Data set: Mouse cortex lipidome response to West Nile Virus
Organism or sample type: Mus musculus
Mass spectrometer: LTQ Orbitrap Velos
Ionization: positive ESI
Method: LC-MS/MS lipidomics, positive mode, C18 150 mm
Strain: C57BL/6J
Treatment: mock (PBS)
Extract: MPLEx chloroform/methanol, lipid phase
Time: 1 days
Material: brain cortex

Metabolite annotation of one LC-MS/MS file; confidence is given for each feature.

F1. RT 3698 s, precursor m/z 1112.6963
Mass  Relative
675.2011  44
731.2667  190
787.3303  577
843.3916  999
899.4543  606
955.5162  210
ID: No annotation.

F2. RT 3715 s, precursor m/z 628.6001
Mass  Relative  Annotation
95.0855  57  C7H11+
109.1011  35
121.1010  31
250.2525  46  C17H32N+
251.2559  31
252.2682  136  C17H34N+
253.2714  84
262.2527  401  C18H32N+
263.2561  282
264.2682  999  C18H34N+
265.2715  746
280.2629  75  C18H34NO+
281.2663  50
282.2787  190  C18H36NO+
283.2821  134
611.5949  36
ID: Fragments are those of a ceramide. Mass fits Cer 42:3;O2, C42H79NO3, as [M+H-H2O]+. Only the total of carbons and double bonds is known.

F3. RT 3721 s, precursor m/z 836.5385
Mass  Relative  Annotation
91.0539  137  C7H7+
93.0697  123  C7H9+
95.0852  192  C7H11+
97.1008  75  C7H13+
105.0700  60  C8H9+
109.1010  106  C8H13+
117.0701  82  C9H9+
119.0852  93  C9H11+
120.9664  50
121.1007  62  C9H13+
123.1167  48  C9H15+
131.0849  80  C10H11+
145.1013  76  C11H13+
171.1158  51  C13H15+
184.0728  899
185.0781  79
207.9978  266
257.2421  44
267.2685  51  C18H35O+
341.3037  275  C21H41O3+
354.2968  68
385.2675  95
411.3973  46  C30H51+
428.3097  44
523.3287  57
524.3290  60
651.5320  999
749.5005  101
ID: Lipid: PS 40:6 (C46H78NO10P, [M+H]+).

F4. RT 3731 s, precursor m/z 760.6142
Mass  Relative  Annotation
184.0730  999  C5H15NO4P+
295.3182  33
367.3205  226  C23H43O3+
368.3237  397
369.3266  252
392.2920  44  C20H43NO4P+
393.2952  68
394.2980  36
396.3548  35
ID: Level 3: PC O-35:1 | C43H86NO7P | [M+H]+. Sum composition; the individual chains are not resolved.

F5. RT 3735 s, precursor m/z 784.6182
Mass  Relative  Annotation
95.0854  53  C7H11+
97.1011  35
109.1010  40  C8H13+
146.9814  49
184.0730  203  C5H15NO4P+
264.2682  36
265.2719  71
266.2737  37
292.2994  85  C20H38N+
321.3137  40
367.3199  201  C23H43O3+
390.2757  170  C20H41NO4P+
395.3513  999  C25H47O3+
ID: Ion C45H87NO7P+, likely [M+H]+ of C45H86NO7P; structure open. Class: Glycerophospholipids. Estimated probability 0.97.

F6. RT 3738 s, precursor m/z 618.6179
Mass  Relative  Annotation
252.2682  122  C17H34N+
264.2682  999  C18H34N+
266.2838  40  C18H36N+
282.2787  210  C18H36NO+
ID: Head-group and chain ions give ceramide: Cer 18:1;O2/23:0, C41H81NO3, [M+H-H2O]+.

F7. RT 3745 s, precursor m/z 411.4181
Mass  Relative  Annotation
95.0855  452  C7H11+
97.0647  182  C6H9O+
97.1011  500  C7H13+
101.0597  166  C5H9O2+
103.0752  793  C5H11O2+
107.0854  198  C8H11+
109.1011  321  C8H13+
111.0803  183  C7H11O+
111.1168  197  C8H15+
117.0909  352  C6H13O2+
121.1010  331  C9H13+
123.1166  167  C9H15+
125.0959  333  C8H13O+
131.1064  166  C7H15O2+
135.1166  416  C10H15+
139.1114  400  C9H15O+
149.1322  388  C11H17+
153.1272  298  C10H17O+
163.1478  287  C12H19+
167.1429  205  C11H19O+
177.1635  188  C13H21+
187.1689  190  C11H23O2+
201.1844  193  C12H25O2+
215.2000  193  C13H27O2+
229.2156  187  C14H29O2+
243.2313  185  C15H31O2+
257.2473  179  C16H33O2+
411.4190  999  C27H55O2+ (precursor)
ID: Ion formula C27H55O2+; adduct and structure open. Class: Fatty Acyls. Estimated probability 0.91.

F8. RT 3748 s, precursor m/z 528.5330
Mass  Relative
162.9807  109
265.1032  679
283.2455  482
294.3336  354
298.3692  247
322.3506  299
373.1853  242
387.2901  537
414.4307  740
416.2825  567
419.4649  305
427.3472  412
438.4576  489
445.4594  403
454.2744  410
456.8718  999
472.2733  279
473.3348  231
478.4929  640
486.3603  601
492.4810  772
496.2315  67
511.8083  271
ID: No annotation.
